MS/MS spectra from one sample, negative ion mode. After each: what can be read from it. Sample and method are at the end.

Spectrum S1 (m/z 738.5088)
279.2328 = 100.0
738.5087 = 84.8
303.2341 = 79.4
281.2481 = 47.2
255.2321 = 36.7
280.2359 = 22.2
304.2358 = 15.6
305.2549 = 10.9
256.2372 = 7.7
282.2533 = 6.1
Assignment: phosphatidylethanolamine; PE 36:4; C41H74NO8P; [M-H]-. Retention 11.9 min. Collision energy 15.
Peak formulas, by exact mass: 255.2321 C16H31O2-; 279.2328 C18H31O2-; 281.2481 C18H33O2-; 303.2341 C20H31O2-; 738.5087 C41H73NO8P- precursor

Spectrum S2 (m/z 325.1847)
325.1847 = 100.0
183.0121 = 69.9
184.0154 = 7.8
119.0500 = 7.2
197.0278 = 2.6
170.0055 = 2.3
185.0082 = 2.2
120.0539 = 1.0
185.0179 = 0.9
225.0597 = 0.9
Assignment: Ion formula C18H29O3S-; adduct and structure open. Likely class: Benzene and substituted derivatives. Retention 11.9 min. Collision energy 15.
Peak formulas, by exact mass: 119.0500 C8H7O-; 183.0121 C8H7O3S-; 325.1847 C18H29O3S- precursor

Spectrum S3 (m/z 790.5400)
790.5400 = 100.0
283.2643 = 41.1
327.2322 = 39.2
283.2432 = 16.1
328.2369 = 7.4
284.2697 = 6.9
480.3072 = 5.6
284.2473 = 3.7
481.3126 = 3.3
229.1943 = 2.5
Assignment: Level 3: PE 18:0_22:6 | C45H78NO8P | [M-H]-. Double-bond positions are not determined. Retention 12.1 min. Collision energy 15.
Peak formulas, by exact mass: 283.2432 C21H31-; 283.2643 C18H35O2-; 327.2322 C22H31O2-; 790.5400 C45H77NO8P- precursor

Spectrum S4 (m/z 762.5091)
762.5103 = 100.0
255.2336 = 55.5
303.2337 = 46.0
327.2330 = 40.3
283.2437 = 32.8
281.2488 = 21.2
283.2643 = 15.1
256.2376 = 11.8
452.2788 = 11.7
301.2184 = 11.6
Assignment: [M-H]- of PE 16:0_22:6, C43H74NO8P (rule-based lipid annotation). Retention 13.6 min. Collision energy 15.
Peak formulas, by exact mass: 255.2336 C16H31O2-; 281.2488 C18H33O2-; 283.2437 C21H31-; 283.2643 C18H35O2-; 301.2184 C20H29O2-; 303.2337 C20H31O2-; 327.2330 C22H31O2-; 452.2788 C21H43NO7P-; 762.5103 C43H73NO8P- precursor

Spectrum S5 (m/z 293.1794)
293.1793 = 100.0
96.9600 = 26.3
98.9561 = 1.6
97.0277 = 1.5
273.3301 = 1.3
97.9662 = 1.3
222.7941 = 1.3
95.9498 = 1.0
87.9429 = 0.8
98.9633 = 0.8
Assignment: Ion C14H29O4S-, likely [M-H]- of C14H30O4S; structure open. Likely class: Organic sulfuric acids and derivatives. Retention 12.1 min. Collision energy 15.
Peak formulas, by exact mass: 96.9600 HO4S-; 293.1793 C14H29O4S- precursor
Ranked candidates for C14H30O4S [M-H]-: Myristyl sulfate, CCCCCCCCCCCCCCOS(=O)(=O)O: 28%; sodium-tetradecyl-sulfate, CCCCC(CC)CCC(CC(C)C)OS(=O)(=O)O: 7%; not listed: 65%

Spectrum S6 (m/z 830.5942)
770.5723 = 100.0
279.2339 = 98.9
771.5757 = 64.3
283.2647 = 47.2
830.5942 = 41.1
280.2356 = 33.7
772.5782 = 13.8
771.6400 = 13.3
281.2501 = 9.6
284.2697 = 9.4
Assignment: [M+HCOO]- of PC 18:0_18:2, C44H84NO8P (rule-based lipid annotation). Retention 12.4 min. Collision energy 15.
Peak formulas, by exact mass: 279.2339 C18H31O2-; 283.2647 C18H35O2-; 770.5723 C43H81NO8P-; 771.5757 C43H82NO8P-•; 830.5942 C45H85NO10P- precursor

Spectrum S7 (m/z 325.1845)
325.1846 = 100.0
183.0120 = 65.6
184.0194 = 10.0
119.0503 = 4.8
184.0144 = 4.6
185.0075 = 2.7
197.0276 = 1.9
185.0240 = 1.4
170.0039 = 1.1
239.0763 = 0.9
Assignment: Ion formula C18H29O3S-; adduct and structure open. Likely class: Benzene and substituted derivatives. Retention 12.6 min. Collision energy 15.
Peak formulas, by exact mass: 119.0503 C8H7O-; 183.0120 C8H7O3S-; 184.0194 C8H8O3S-•; 325.1846 C18H29O3S- precursor

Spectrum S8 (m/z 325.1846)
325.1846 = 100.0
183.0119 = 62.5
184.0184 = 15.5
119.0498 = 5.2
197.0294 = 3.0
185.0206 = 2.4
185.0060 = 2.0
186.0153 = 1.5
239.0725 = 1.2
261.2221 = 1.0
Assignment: Ion formula C18H29O3S-; adduct and structure open. Likely class: Benzene and substituted derivatives. Retention 13.0 min. Collision energy 15.
Peak formulas, by exact mass: 119.0498 C8H7O-; 183.0119 C8H7O3S-; 325.1846 C18H29O3S- precursor

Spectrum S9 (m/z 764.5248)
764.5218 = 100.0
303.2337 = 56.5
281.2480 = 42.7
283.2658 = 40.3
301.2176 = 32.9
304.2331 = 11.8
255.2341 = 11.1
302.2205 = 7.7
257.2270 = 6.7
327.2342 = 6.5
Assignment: Ion C43H75NO8P-, likely [M-H]- of C43H76NO8P; structure open. Likely class: Glycerophospholipids. Retention 11.8 min. Collision energy 15.
Peak formulas, by exact mass: 255.2341 C16H31O2-; 257.2270 C19H29-; 281.2480 C18H33O2-; 301.2176 C20H29O2-; 303.2337 C20H31O2-; 327.2342 C22H31O2-; 764.5218 C43H75NO8P- precursor

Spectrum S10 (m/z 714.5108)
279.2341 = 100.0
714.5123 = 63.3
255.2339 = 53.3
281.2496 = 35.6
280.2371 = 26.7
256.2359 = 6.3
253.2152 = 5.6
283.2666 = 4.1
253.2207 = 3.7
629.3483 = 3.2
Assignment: Level 3: PE 16:0_18:2 | C39H74NO8P | [M-H]-. Retention 13.6 min. Collision energy 15.
Peak formulas, by exact mass: 255.2339 C16H31O2-; 279.2341 C18H31O2-; 281.2496 C18H33O2-; 714.5123 C39H73NO8P- precursor

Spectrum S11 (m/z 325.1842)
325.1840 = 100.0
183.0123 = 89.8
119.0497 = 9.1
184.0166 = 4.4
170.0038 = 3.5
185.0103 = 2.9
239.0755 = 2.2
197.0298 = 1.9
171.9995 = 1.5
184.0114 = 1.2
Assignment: Ion formula C18H29O3S-; adduct and structure open. Likely class: Benzene and substituted derivatives. Retention 12.1 min. Collision energy 15.
Peak formulas, by exact mass: 119.0497 C8H7O-; 183.0123 C8H7O3S-; 325.1840 C18H29O3S- precursor

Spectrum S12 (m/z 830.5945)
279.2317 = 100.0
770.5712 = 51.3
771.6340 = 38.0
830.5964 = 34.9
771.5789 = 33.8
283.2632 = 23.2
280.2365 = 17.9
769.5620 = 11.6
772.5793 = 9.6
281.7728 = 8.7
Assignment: Fragments are those of a phosphatidylcholine. Mass fits PC 18:0_18:2, C44H84NO8P, as [M+HCOO]-. Retention 12.5 min. Collision energy 15.
Peak formulas, by exact mass: 283.2632 C18H35O2-; 769.5620 C43H80NO8P-•; 770.5712 C43H81NO8P-; 771.5789 C43H82NO8P-•; 830.5964 C45H85NO10P- precursor

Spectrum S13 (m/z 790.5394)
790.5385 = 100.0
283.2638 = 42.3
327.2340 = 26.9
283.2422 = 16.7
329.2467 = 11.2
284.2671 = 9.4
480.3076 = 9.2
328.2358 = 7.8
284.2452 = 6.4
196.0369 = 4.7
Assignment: Head-group and chain ions give phosphatidylethanolamine: PE 18:0_22:6, C45H78NO8P, [M-H]-. Retention 12.3 min. Collision energy 15.
Peak formulas, by exact mass: 196.0369 C9H8O5-•; 283.2422 C21H31-; 283.2638 C18H35O2-; 327.2340 C22H31O2-; 790.5385 C45H77NO8P- precursor

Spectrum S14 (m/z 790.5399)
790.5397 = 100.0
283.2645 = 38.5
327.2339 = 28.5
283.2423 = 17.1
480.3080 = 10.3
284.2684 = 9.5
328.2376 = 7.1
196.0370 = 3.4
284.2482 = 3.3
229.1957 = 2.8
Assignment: Lipid: PE 18:0_22:6 (C45H78NO8P, [M-H]-). Retention 12.0 min. Collision energy 15.
Peak formulas, by exact mass: 229.1957 C17H25-; 283.2423 C21H31-; 283.2645 C18H35O2-; 327.2339 C22H31O2-; 480.3080 C23H47NO7P-; 790.5397 C45H77NO8P- precursor

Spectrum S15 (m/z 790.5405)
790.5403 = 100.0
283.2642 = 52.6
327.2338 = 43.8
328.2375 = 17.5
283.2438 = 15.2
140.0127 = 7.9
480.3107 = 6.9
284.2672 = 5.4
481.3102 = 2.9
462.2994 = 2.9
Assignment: Fragments are those of a phosphatidylethanolamine. Mass fits PE 18:0_22:6, C45H78NO8P, as [M-H]-. Chain lengths come from the fragments; sn-positions and double-bond positions are open. Retention 11.9 min. Collision energy 15.
Peak formulas, by exact mass: 140.0127 C2H7NO4P-; 283.2438 C21H31-; 283.2642 C18H35O2-; 327.2338 C22H31O2-; 462.2994 C23H45NO6P-; 481.3102 C27H46O5P-; 790.5403 C45H77NO8P- precursor

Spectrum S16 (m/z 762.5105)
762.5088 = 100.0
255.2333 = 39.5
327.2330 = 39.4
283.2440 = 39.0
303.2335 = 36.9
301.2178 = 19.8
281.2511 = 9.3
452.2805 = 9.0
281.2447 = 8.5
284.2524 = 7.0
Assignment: [M-H]- of PE 16:0_22:6, C43H74NO8P (rule-based lipid annotation). Retention 13.7 min. Collision energy 15.
Peak formulas, by exact mass: 255.2333 C16H31O2-; 283.2440 C21H31-; 301.2178 C20H29O2-; 303.2335 C20H31O2-; 327.2330 C22H31O2-; 452.2805 C28H38NO4-; 762.5088 C43H73NO8P- precursor

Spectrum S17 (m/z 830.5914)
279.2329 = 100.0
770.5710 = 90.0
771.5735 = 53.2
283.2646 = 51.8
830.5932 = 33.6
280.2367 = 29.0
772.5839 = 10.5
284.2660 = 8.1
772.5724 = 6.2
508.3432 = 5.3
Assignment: [M+HCOO]- of PC 18:0_18:2, C44H84NO8P (rule-based lipid annotation). Retention 12.2 min. Collision energy 15.
Peak formulas, by exact mass: 279.2329 C18H31O2-; 283.2646 C18H35O2-; 770.5710 C43H81NO8P-; 772.5839 C43H83NO8P-; 830.5932 C45H85NO10P- precursor

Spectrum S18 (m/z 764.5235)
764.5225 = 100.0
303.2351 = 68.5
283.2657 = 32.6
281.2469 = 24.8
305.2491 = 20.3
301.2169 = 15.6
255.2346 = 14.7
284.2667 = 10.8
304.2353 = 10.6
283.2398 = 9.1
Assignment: phosphatidylethanolamine; PE 38:5; C43H76NO8P; [M-H]-. Only the total of carbons and double bonds is known. Retention 12.1 min. Collision energy 15.
Peak formulas, by exact mass: 301.2169 C20H29O2-; 305.2491 C20H33O2-; 764.5225 C43H75NO8P- precursor

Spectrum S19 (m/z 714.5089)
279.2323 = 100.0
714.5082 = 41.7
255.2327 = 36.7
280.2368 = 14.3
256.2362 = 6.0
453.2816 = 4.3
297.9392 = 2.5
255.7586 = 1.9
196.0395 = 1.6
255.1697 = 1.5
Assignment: Head-group and chain ions give phosphatidylethanolamine: PE 16:0_18:2, C39H74NO8P, [M-H]-. Retention 12.1 min. Collision energy 15.
Peak formulas, by exact mass: 255.2327 C16H31O2-; 279.2323 C18H31O2-; 714.5082 C39H73NO8P- precursor

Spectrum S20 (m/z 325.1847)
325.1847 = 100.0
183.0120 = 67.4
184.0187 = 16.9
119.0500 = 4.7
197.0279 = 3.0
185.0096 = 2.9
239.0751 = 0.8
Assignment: Ion formula C18H29O3S-; adduct and structure open. Likely class: Benzene and substituted derivatives. Retention 12.9 min. Collision energy 15.
Peak formulas, by exact mass: 119.0500 C8H7O-; 183.0120 C8H7O3S-; 197.0279 C9H9O3S-; 325.1847 C18H29O3S- precursor

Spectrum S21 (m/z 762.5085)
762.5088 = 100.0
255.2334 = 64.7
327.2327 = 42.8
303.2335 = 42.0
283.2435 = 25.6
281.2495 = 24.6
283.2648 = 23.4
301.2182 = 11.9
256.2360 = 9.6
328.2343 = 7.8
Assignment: phosphatidylethanolamine; PE 16:0_22:6; C43H74NO8P; [M-H]-. Retention 13.4 min. Collision energy 15.
Peak formulas, by exact mass: 255.2334 C16H31O2-; 281.2495 C18H33O2-; 283.2435 C21H31-; 283.2648 C18H35O2-; 301.2182 C20H29O2-; 303.2335 C20H31O2-; 327.2327 C22H31O2-; 762.5088 C43H73NO8P- precursor

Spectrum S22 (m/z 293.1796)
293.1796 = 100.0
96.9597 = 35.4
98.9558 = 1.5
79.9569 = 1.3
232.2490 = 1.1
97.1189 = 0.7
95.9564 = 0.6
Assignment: Ion C14H29O4S-, likely [M-H]- of C14H30O4S; structure open. Likely class: Organic sulfuric acids and derivatives. Retention 11.8 min. Collision energy 15.
Peak formulas, by exact mass: 96.9597 HO4S-; 293.1796 C14H29O4S- precursor
Ranked candidates for C14H30O4S [M-H]-: sodium-tetradecyl-sulfate, CCCCC(CC)CCC(CC(C)C)OS(=O)(=O)O: 30%; Myristyl sulfate, CCCCCCCCCCCCCCOS(=O)(=O)O: 19%; 7-methyltridecyl hydrogen sulfate, CCCCCCC(C)CCCCCCOS(=O)(=O)O: 8%; not listed: 43%

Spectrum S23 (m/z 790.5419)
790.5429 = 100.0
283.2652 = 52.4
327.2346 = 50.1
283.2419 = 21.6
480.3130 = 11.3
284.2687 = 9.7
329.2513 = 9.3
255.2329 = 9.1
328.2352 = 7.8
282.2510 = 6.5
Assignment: Ion C45H77NO8P-, likely [M-H]- of C45H78NO8P; structure open. Likely class: Glycerophospholipids. Retention 13.6 min. Collision energy 15.
Peak formulas, by exact mass: 255.2329 C16H31O2-; 283.2652 C18H35O2-; 480.3130 C30H42NO4-; 790.5429 C45H77NO8P- precursor

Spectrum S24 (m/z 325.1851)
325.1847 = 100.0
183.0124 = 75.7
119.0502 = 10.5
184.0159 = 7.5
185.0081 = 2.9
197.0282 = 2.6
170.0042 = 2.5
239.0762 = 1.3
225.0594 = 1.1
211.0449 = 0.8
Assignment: Ion C18H29O3S-, likely [M-H]- of C18H30O3S; structure open. Likely class: Benzene and substituted derivatives. Retention 12.3 min. Collision energy 15.
Peak formulas, by exact mass: 119.0502 C8H7O-; 183.0124 C8H7O3S-; 325.1847 C18H29O3S- precursor
Ranked candidates for C18H30O3S [M-H]-: 4-dodecan-6-ylbenzenesulfonic acid, CCCCCCC(CCCCC)c1ccc(S(=O)(=O)O)cc1: 24%; 4-dodecan-3-ylbenzenesulfonic acid, CCCCCCCCCC(CC)c1ccc(S(=O)(=O)O)cc1: 13%; 4-dodecan-5-ylbenzenesulfonic acid, CCCCCCCC(CCCC)c1ccc(S(=O)(=O)O)cc1: 11%; Dodecylbenzenesulfonic acid, CCCCCCCCCCCCc1ccc(S(=O)(=O)O)cc1: 5%; 4-dodecan-4-ylbenzenesulfonic acid, CCCCCCCCC(CCC)c1ccc(S(=O)(=O)O)cc1: 4%; not listed: 43%

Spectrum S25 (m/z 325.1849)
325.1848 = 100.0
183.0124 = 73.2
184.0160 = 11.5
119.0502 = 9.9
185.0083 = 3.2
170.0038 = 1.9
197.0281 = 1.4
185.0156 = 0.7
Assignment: Ion formula C18H29O3S-; adduct and structure open. Likely class: Benzene and substituted derivatives. Retention 12.5 min. Collision energy 15.
Peak formulas, by exact mass: 119.0502 C8H7O-; 183.0124 C8H7O3S-; 325.1848 C18H29O3S- precursor

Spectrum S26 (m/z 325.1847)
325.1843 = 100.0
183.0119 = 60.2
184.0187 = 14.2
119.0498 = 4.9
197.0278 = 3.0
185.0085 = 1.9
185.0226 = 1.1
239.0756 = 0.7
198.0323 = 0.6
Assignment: Ion formula C18H29O3S-; adduct and structure open. Retention 12.7 min. Collision energy 15.
Peak formulas, by exact mass: 119.0498 C8H7O-; 183.0119 C8H7O3S-; 197.0278 C9H9O3S-; 325.1843 C18H29O3S- precursor

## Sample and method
Mass spectrometer: Waters SYNAPT G2-S
